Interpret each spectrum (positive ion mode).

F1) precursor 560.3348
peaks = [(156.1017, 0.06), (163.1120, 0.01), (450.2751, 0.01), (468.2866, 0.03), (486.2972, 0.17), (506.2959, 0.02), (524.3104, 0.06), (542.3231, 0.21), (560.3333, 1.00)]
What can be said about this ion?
C28H51NO8P+ fits the precursor and fragments; [M+H]+ of C28H50NO8P. Structure not assigned. tR 6.7 min.

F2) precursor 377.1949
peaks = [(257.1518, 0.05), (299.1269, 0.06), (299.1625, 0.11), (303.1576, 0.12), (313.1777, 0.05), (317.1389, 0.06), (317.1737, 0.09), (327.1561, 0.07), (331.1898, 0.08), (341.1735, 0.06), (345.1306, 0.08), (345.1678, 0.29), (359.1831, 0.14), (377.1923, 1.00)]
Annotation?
Ion formula probably C21H29O6+. tR 7.4 min.

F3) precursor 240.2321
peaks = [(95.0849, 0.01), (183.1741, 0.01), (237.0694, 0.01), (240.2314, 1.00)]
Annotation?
The ion is C15H30NO+. tR 7.5 min.

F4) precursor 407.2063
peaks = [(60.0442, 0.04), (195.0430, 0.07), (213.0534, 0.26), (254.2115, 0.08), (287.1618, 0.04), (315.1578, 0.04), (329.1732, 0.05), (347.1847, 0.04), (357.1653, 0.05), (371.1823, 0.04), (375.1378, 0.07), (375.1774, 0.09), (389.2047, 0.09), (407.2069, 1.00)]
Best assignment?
The ion is C22H31O7+. tR 7.5 min.

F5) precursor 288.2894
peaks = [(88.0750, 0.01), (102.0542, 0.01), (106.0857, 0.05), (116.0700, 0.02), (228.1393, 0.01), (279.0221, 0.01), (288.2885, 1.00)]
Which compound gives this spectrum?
The ion is C17H38NO2+. tR 7.6 min.

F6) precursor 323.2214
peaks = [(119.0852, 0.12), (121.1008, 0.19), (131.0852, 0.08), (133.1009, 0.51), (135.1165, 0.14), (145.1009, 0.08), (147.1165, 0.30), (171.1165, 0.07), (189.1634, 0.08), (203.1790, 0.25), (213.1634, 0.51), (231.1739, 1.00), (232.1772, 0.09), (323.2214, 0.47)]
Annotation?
The ion is C19H31O4+. tR 8.2 min.

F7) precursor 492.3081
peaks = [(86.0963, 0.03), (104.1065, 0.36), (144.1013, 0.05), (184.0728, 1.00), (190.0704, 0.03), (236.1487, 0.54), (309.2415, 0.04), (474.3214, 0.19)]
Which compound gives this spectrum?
LPC 16:2, C24H46NO7P, [M+H]+; lysophosphatidylcholine by its class-specific fragments. The chain is known only by its carbons and double bonds. tR 8.5 min.

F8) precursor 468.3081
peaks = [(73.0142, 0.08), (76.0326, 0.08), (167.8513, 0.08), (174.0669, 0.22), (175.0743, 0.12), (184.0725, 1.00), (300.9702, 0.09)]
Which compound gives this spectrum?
Main product ions: 184.0725 C5H15NO4P+, 175.0743 C11H11O2+. The ion is C22H47NO7P+. tR 8.5 min.

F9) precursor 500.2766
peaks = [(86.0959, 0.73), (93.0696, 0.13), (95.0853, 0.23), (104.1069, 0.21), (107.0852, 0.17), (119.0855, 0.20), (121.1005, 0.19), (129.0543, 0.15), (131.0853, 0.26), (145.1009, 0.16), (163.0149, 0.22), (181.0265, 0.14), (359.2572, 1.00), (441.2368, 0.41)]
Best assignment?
Fragment formulas: 441.2368 C23H38O6P+, 359.2572 C23H35O3+, 131.0853 C10H11+, 95.0853 C7H11+. Fragments are those of a lysophosphatidylethanolamine. Mass fits LPE 20:5, C25H42NO7P, as [M+H]+. Double-bond position and branching are not determined. tR 8.6 min.

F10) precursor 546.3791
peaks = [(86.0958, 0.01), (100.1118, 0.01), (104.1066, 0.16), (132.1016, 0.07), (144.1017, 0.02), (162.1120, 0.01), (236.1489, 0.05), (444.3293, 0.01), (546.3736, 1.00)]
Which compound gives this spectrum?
Lipid: LDGTS 22:6 (C32H51NO6, [M+H]+). The chain is known only by its carbons and double bonds. tR 8.9 min.

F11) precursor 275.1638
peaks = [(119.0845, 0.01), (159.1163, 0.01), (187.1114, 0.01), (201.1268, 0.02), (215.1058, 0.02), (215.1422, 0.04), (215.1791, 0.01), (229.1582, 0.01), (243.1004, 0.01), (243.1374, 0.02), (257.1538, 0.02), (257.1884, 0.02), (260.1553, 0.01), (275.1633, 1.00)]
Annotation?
Fragment formulas: 243.1374 C16H19O2+, 215.1422 C15H19O+, 215.1058 C14H15O2+, 201.1268 C14H17O+. The ion is C17H23O3+. tR 9.3 min.

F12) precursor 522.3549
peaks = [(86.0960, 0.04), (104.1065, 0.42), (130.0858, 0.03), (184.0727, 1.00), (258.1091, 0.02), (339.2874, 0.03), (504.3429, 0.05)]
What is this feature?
[M+H]+ of LPC 18:1, C26H52NO7P (rule-based lipid annotation). Double-bond position and branching are not determined. tR 9.5 min.

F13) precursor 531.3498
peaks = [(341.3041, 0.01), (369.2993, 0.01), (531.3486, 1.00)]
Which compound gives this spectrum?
Likely formula C26H52O9 ([M+Na]+, ion C26H52NaO9+). Another ion of the same compound would help confirm this. tR 9.8 min.

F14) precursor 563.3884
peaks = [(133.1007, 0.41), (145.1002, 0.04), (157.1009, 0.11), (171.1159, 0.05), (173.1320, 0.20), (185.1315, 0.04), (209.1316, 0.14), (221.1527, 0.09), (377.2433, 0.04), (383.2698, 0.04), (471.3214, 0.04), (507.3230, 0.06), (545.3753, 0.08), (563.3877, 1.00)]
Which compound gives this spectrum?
Likely formula C40H50O2 ([M+H]+, ion C40H51O2+). Class: Prenol lipids. tR 9.9 min.

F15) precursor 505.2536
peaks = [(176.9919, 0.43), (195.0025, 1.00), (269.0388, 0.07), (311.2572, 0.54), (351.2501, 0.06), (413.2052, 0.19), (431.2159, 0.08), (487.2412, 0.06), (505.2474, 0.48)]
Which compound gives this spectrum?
Peaks explained: 431.2159 C19H37NaO7P+, 413.2052 C19H35NaO6P+, 311.2572 C19H35O3+, 269.0388 C6H15NaO8P+, 195.0025 C3H9NaO6P+, 176.9919 C3H7NaO5P+. [M+Na]+ of LPG 16:1, C22H43O9P. tR 10.0 min.

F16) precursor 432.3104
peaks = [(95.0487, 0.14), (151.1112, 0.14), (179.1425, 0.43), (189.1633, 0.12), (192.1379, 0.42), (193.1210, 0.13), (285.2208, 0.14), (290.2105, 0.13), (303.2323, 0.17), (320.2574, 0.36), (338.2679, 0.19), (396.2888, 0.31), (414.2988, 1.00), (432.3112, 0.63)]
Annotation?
Peaks explained: 414.2988 C26H40NO3+, 192.1379 C12H18NO+, 179.1425 C12H19O+. The ion is C26H42NO4+. tR 10.6 min.

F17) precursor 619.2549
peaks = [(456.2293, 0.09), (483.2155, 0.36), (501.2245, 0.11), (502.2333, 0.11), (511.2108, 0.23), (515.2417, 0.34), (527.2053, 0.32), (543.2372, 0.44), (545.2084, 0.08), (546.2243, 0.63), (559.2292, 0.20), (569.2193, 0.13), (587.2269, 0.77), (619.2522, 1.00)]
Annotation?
Likely formula C36H34N4O6 ([M+H]+, ion C36H35N4O6+). tR 10.8 min.

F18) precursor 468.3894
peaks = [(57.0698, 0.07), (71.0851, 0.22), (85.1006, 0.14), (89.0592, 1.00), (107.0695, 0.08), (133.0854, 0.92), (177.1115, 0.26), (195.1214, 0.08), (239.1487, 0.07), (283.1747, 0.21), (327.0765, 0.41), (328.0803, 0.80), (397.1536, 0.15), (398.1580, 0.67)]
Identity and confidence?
Assigned ions: 283.1747 C12H27O7+, 71.0851 C5H11+. Likely formula C24H50O7 ([M+NH4]+, ion C24H54NO7+). Class: Organooxygen compounds. tR 11.0 min.
Chance of each structure for C24H50O7 [M+NH4]+: Hexaethylene glycol monododecyl ether, CCCCCCCCCCCCOCCOCCOCCOCCOCCOCCO 0.48; none of these 0.52

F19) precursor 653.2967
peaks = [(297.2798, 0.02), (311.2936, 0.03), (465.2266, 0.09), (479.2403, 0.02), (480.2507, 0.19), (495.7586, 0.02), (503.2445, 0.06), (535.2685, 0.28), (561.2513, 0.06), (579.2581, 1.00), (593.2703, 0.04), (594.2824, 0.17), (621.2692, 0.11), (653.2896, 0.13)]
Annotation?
Likely formula C37H40N4O7 ([M+H]+, ion C37H41N4O7+). Class: Tetrapyrroles and derivatives. tR 11.2 min.
Chance of each structure for C37H40N4O7 [M+H]+: C=Cc1c(C)c2cc3nc(c4c5nc(cc6[nH]c(cc1[nH]2)c(C)c6CC)C(C)=C5C(=O)OC4(OC)C(=O)OC)C(CCC(=O)OC)C3C 0.30; C=Cc1c2[nH]c(c1C)C=C1N=C(C(=C(O)C(=O)OC)C3=NC(=CC4=NC(=C2)C(C)=C4CC)C(C)=C3C(=O)OC)C(CCC(=O)OC)C1C 0.24; CCC1=C(C=O)c2cc3[nH]c(cc4nc(c5c6[nH]c(cc1n2)c(C)c6C(=O)C5(OC)C(=O)OC)C(CCC(=O)OC)C4C)c(C)c3CC (in silico) 0.03; none of these 0.43

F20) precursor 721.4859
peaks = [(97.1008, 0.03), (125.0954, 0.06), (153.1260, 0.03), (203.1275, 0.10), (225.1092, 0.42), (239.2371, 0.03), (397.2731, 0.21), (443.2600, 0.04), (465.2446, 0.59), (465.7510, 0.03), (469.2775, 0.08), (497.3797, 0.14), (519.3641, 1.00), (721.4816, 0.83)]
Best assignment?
Likely formula C39H70O10 ([M+Na]+, ion C39H70NaO10+). tR 12.1 min.
Chance of each structure for C39H70O10 [M+Na]+: CCCCCCCCCCCCCCCC(=O)OCC(COC(=O)CCCCCCCC(=O)OC)OC(=O)CCCCCCCC(=O)OC (in silico) 0.16; CCCCCCCCCCCCCCCC(=O)OC(COC(=O)CCCCCCCC(=O)OC)COC(=O)CCCCCCCC(=O)OC (in silico) 0.05; none of these 0.79

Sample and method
Source given for the study: environmental samples
Instrument: LTQ Orbitrap Elite
Sample: extract: PPL solid-phase extraction; latitude and longitude as deposited: 32.58 N, 117.14 W; setting: pier ocean water; method: LC-MS/MS positive mode, LTQ Orbitrap Elite; material: seawater or river water; site: Imperial Beach
Title: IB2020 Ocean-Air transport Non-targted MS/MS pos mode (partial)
